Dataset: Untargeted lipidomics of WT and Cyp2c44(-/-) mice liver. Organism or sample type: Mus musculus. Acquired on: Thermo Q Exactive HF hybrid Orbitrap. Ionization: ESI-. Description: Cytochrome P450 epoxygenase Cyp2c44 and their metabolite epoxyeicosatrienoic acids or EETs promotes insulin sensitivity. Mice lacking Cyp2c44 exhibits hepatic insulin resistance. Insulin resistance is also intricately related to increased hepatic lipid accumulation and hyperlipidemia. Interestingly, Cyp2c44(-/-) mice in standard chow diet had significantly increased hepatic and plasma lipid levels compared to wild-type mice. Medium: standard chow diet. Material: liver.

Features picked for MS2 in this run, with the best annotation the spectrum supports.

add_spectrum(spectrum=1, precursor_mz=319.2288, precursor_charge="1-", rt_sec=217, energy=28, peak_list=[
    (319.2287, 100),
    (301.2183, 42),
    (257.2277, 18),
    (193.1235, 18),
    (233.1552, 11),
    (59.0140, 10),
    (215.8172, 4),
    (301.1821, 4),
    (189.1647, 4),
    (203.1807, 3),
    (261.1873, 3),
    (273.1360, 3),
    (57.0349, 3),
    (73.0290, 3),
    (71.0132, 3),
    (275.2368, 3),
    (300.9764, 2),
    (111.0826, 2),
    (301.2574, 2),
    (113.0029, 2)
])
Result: Composition C20H31O3-; not identified further. Likely class: Fatty Acyls. (p = 1.00).
Peak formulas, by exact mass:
  319.2287 = C20H31O3- precursor
  301.2183 = C20H29O2- (loss of H2O)
  261.1873 = C17H25O2- (loss of C3H6O)
  257.2277 = C19H29- (loss of CH2O3)
  233.1552 = C15H21O2- (loss of C5H10O)
  203.1807 = C15H23-
  193.1235 = C12H17O2-
  189.1647 = C14H21-
  111.0826 = C7H11O-
  73.0290 = C3H5O2-
  71.0132 = C3H3O2-
  59.0140 = C2H3O2-
  57.0349 = C3H5O-

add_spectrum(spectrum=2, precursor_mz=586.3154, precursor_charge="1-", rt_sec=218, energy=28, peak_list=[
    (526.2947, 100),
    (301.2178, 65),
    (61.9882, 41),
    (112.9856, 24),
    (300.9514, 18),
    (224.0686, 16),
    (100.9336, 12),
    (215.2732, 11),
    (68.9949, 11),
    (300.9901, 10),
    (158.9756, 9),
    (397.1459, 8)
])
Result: Lipid: LPC 20:5 (C28H48NO7P, [M+HCOO]-).
Peak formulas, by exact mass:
  526.2947 = C27H45NO7P- (loss of C2H4O2)
  301.2178 = C20H29O2-
  224.0686 = C11H12O5-•

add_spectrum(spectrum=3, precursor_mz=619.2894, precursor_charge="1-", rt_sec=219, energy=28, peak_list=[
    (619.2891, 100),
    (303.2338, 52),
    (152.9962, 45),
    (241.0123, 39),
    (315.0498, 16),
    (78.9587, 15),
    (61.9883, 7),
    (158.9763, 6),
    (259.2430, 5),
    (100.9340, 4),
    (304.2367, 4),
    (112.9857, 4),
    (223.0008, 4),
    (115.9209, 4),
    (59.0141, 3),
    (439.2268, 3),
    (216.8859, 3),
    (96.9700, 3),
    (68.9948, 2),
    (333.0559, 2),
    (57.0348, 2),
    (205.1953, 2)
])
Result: LPI 20:4, C29H49O12P, [M-H]-; lysophosphatidylinositol by its class-specific fragments. The chain is known only by its carbons and double bonds.
Peak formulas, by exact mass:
  619.2891 = C29H48O12P- precursor
  439.2268 = C23H36O6P-
  315.0498 = C9H16O10P-
  303.2338 = C20H31O2-
  259.2430 = C19H31-
  241.0123 = C6H10O8P-
  223.0008 = C6H8O7P-
  152.9962 = C3H6O5P-
  96.9700 = H2O4P-
  78.9587 = O3P-
  59.0141 = C2H3O2-

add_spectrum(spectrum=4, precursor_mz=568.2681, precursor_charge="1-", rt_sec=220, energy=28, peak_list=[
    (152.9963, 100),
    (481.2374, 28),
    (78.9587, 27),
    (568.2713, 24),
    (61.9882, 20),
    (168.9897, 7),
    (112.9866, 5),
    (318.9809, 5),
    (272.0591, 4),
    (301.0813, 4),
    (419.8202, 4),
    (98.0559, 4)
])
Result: Composition C28H43NO9P-; not identified further. Likely class: Glycerophospholipids. (p = 1.00).
Peak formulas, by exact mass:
  568.2713 = C28H43NO9P- precursor
  481.2374 = C25H38O7P- (loss of C3H5NO2)
  152.9963 = C3H6O5P-
  78.9587 = O3P-

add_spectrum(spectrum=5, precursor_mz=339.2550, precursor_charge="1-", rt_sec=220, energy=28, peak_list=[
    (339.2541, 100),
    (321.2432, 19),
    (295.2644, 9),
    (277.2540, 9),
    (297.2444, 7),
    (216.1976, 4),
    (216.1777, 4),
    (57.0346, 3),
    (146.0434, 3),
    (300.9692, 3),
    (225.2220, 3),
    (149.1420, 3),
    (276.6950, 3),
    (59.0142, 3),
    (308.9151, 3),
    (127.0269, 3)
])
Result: C20H35O4-; most likely C20H36O4 as [M-H]-. No structure assigned. Likely class: Fatty Acyls. (p = 0.92).
Peak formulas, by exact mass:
  339.2541 = C20H35O4- precursor
  321.2432 = C20H33O3- (loss of H2O)
  297.2444 = C18H33O3- (loss of C2H2O)
  295.2644 = C19H35O2- (loss of CO2)
  277.2540 = C19H33O- (loss of CH2O3)
  225.2220 = C15H29O-
  59.0142 = C2H3O2-
  57.0346 = C3H5O-

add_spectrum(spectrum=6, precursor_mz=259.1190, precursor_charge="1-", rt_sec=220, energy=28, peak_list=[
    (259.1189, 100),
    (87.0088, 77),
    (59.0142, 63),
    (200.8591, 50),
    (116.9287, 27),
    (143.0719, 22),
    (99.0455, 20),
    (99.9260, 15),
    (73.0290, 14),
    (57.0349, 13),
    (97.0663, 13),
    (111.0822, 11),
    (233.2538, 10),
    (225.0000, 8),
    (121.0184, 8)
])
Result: Composition C12H19O6-; not identified further. (p = 0.96).
Peak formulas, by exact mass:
  259.1189 = C12H19O6- precursor
  143.0719 = C7H11O3-
  111.0822 = C7H11O-
  99.0455 = C5H7O2-
  97.0663 = C6H9O-
  87.0088 = C3H3O3-
  73.0290 = C3H5O2-
  59.0142 = C2H3O2-
  57.0349 = C3H5O-

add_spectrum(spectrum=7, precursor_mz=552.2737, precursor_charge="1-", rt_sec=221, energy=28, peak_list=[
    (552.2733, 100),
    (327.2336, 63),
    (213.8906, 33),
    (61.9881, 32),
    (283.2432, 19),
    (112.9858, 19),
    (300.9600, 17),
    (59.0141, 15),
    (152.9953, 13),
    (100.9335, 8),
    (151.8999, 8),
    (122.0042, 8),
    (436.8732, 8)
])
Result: No confident match or formula.

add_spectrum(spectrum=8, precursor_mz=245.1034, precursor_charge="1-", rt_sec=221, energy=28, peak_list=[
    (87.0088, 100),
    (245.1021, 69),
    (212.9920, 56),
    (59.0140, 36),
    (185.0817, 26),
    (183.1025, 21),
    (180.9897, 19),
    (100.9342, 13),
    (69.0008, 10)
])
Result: Composition C11H17O6-; not identified further. (p = 1.00).
Peak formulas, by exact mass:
  245.1021 = C11H17O6- precursor
  185.0817 = C9H13O4- (loss of C2H4O2)
  183.1025 = C10H15O3- (loss of CH2O3)
  87.0088 = C3H3O3-
  59.0140 = C2H3O2-

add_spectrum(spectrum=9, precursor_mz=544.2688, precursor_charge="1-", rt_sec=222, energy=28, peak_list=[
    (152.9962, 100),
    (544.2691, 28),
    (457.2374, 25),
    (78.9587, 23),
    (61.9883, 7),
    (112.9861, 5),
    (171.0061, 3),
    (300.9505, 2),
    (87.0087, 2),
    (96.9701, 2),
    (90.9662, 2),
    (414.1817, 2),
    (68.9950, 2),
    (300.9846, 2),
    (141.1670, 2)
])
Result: Composition C26H43NO9P-; not identified further. Likely class: Glycerophospholipids. (p = 1.00).
Peak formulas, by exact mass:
  544.2691 = C26H43NO9P- precursor
  457.2374 = C23H38O7P- (loss of C3H5NO2)
  152.9962 = C3H6O5P-
  78.9587 = O3P-

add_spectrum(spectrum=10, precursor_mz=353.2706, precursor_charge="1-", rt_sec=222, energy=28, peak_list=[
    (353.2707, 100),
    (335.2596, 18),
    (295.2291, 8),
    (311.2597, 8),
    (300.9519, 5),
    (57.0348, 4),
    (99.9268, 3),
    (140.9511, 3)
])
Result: Composition C21H37O4-; not identified further. (p = 1.00).
Peak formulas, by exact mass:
  353.2707 = C21H37O4- precursor
  335.2596 = C21H35O3- (loss of H2O)
  311.2597 = C19H35O3- (loss of C2H2O)
  295.2291 = C18H31O3- (loss of C3H6O)
  57.0348 = C3H5O-

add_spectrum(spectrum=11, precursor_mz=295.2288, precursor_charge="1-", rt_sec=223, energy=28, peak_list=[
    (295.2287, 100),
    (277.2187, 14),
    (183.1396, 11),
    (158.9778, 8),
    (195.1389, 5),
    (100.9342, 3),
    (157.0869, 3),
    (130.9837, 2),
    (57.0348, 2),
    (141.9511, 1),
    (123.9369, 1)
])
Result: Composition C18H31O3-; not identified further. Likely class: Fatty Acyls. (p = 1.00).
Peak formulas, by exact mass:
  295.2287 = C18H31O3- precursor
  277.2187 = C18H29O2- (loss of H2O)
  195.1389 = C12H19O2-
  183.1396 = C11H19O2-
  157.0869 = C8H13O3-
  57.0348 = C3H5O-

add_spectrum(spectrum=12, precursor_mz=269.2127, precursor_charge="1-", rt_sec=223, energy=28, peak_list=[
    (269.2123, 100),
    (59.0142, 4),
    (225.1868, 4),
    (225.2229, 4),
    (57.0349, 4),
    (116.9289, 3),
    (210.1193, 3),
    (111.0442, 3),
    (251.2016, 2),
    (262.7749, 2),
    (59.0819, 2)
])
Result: Composition C16H29O3-; not identified further. (p = 0.93).
Peak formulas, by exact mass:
  269.2123 = C16H29O3- precursor
  251.2016 = C16H27O2- (loss of H2O)
  225.2229 = C15H29O- (loss of CO2)
  225.1868 = C14H25O2- (loss of C2H4O)
  59.0142 = C2H3O2-
  57.0349 = C3H5O-

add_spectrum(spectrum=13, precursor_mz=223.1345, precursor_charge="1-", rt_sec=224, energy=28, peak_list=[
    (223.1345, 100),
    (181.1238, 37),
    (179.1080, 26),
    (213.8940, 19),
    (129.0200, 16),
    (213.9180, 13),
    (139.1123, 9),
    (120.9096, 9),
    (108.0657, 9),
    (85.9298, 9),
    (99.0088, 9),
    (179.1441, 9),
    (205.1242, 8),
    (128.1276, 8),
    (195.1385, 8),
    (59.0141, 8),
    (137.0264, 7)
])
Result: Composition C13H19O3-; not identified further. (p = 0.97).
Peak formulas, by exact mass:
  223.1345 = C13H19O3- precursor
  205.1242 = C13H17O2- (loss of H2O)
  195.1385 = C12H19O2- (loss of CO)
  181.1238 = C11H17O2- (loss of C2H2O)
  179.1441 = C12H19O- (loss of CO2)
  179.1080 = C11H15O2- (loss of C2H4O)
  139.1123 = C9H15O- (loss of C4H4O2)
  99.0088 = C4H3O3-
  59.0141 = C2H3O2-

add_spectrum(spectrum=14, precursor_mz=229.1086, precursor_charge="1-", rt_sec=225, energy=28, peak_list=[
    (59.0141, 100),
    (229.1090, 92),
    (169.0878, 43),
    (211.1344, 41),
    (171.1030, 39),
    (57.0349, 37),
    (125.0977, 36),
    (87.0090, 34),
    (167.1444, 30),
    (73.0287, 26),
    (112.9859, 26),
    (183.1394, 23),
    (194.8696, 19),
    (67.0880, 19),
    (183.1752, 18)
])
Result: Composition C11H17O5-; not identified further. (p = 0.98).
Peak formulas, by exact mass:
  229.1090 = C11H17O5- precursor
  171.1030 = C9H15O3- (loss of C2H2O2)
  169.0878 = C9H13O3- (loss of C2H4O2)
  125.0977 = C8H13O-
  87.0090 = C3H3O3-
  73.0287 = C3H5O2-
  59.0141 = C2H3O2-
  57.0349 = C3H5O-

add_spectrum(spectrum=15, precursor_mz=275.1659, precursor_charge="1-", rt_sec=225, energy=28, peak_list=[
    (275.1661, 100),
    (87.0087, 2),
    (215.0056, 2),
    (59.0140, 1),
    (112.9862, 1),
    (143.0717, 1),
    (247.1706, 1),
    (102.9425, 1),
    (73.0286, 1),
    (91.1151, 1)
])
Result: Composition C17H23O3-; not identified further. (p = 0.92).
Peak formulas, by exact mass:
  275.1661 = C17H23O3- precursor
  247.1706 = C16H23O2- (loss of CO)
  143.0717 = C7H11O3-
  87.0087 = C3H3O3-
  59.0140 = C2H3O2-

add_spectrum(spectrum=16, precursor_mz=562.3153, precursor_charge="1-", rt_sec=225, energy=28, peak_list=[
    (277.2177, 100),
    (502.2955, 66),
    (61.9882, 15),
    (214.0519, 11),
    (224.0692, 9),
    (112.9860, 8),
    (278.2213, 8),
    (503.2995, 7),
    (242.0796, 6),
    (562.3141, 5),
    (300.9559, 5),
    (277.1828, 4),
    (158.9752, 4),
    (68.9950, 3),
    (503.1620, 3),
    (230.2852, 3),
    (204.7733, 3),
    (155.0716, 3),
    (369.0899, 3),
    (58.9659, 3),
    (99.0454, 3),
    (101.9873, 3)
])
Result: Level 3: LPC 18:3 | C26H48NO7P | [M+HCOO]-. Double-bond position and branching are not determined.
Peak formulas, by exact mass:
  562.3141 = C27H49NO9P- precursor
  502.2955 = C25H45NO7P- (loss of C2H4O2)
  277.2177 = C18H29O2-
  242.0796 = C7H17NO6P-
  224.0692 = C7H15NO5P-
  214.0519 = C12H8NO3-

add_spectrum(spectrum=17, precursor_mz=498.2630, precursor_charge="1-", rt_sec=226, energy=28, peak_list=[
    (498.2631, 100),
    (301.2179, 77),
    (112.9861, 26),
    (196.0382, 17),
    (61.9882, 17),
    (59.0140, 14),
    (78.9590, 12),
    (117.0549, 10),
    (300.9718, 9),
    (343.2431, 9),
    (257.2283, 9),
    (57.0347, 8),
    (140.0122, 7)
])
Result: Lipid: LPE 20:5 (C25H42NO7P, [M-H]-).
Peak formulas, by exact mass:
  498.2631 = C25H41NO7P- precursor
  301.2179 = C20H29O2-
  257.2283 = C19H29-
  196.0382 = C5H11NO5P-
  140.0122 = C2H7NO4P-
  78.9590 = O3P-
  59.0140 = C2H3O2-
  57.0347 = C3H5O-

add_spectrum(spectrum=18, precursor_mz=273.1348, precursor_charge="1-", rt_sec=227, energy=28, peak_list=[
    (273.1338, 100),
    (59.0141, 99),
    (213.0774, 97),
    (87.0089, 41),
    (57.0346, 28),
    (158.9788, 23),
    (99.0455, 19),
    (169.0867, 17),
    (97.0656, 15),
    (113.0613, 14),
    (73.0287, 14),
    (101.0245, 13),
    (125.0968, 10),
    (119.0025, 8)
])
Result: Composition C13H21O6-; not identified further. (p = 1.00).
Peak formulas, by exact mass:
  273.1338 = C13H21O6- precursor
  213.0774 = C10H13O5- (loss of C3H8O)
  169.0867 = C9H13O3-
  125.0968 = C8H13O-
  113.0613 = C6H9O2-
  101.0245 = C4H5O3-
  99.0455 = C5H7O2-
  97.0656 = C6H9O-
  87.0089 = C3H3O3-
  73.0287 = C3H5O2-
  59.0141 = C2H3O2-
  57.0346 = C3H5O-

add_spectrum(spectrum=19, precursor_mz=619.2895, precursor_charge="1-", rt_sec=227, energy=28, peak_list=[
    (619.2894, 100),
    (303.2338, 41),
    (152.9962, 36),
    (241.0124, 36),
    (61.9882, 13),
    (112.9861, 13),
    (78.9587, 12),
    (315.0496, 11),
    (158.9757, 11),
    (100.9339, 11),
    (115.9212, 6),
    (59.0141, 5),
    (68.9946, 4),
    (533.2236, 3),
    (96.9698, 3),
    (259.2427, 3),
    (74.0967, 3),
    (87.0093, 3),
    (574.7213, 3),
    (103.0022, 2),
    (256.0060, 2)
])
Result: lysophosphatidylinositol; LPI 20:4; C29H49O12P; [M-H]-. Double-bond position and branching are not determined.
Peak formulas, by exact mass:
  619.2894 = C29H48O12P- precursor
  315.0496 = C9H16O10P-
  303.2338 = C20H31O2-
  259.2427 = C19H31-
  241.0124 = C6H10O8P-
  152.9962 = C3H6O5P-
  96.9698 = H2O4P-
  87.0093 = C3H3O3-
  78.9587 = O3P-
  59.0141 = C2H3O2-

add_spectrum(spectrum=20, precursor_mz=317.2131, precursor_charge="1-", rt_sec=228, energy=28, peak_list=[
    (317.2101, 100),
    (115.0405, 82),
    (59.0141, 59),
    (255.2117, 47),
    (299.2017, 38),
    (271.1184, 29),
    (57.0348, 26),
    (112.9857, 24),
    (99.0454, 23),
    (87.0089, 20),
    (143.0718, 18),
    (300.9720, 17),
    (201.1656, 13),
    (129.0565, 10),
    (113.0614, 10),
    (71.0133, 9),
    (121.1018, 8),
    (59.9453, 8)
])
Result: Tentative: FA 20:5;O (C20H30O3, [M-H]-). Compound class: fatty acid.
Peak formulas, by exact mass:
  317.2101 = C20H29O3- precursor
  299.2017 = C20H27O2- (loss of H2O)
  255.2117 = C19H27- (loss of CH2O3)
  201.1656 = C15H21-
  129.0565 = C6H9O3-
  121.1018 = C9H13-
  115.0405 = C5H7O3-
  71.0133 = C3H3O2-
  59.0141 = C2H3O2-
  57.0348 = C3H5O-
